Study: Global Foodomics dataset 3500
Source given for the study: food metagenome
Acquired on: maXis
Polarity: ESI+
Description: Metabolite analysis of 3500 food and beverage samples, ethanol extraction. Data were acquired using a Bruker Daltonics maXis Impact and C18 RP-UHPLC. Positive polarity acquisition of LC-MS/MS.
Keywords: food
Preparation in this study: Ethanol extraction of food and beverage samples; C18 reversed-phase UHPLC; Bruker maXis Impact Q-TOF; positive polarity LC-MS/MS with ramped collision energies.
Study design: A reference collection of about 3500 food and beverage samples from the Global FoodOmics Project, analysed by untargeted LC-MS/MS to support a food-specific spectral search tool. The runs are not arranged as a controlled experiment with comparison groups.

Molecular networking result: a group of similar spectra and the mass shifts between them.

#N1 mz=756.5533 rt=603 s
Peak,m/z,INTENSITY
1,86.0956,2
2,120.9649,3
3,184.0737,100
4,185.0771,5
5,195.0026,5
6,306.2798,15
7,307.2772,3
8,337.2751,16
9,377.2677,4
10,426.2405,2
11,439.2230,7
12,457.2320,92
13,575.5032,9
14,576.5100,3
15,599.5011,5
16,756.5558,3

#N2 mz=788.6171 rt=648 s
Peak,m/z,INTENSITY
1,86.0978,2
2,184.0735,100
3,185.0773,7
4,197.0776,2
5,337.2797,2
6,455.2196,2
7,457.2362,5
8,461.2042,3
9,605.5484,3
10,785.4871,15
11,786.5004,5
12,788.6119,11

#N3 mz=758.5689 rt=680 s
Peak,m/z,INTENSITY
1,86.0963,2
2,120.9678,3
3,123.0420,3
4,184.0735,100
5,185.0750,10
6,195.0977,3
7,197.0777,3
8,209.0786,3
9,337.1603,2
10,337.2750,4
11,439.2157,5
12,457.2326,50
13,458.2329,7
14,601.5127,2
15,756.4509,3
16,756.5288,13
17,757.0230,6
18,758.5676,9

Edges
N1 to N3: +2.0156, +H2
N3 to N2: +30.0482, +C2H6

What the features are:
N3: phosphatidylcholine; PC 34:2; C42H80NO8P; [M+H]+.
N1: Level 3: PC 34:3 | C42H78NO8P | [M+H]+.
N2: Lipid: PC 36:1 (C44H86NO8P, [M+H]+).
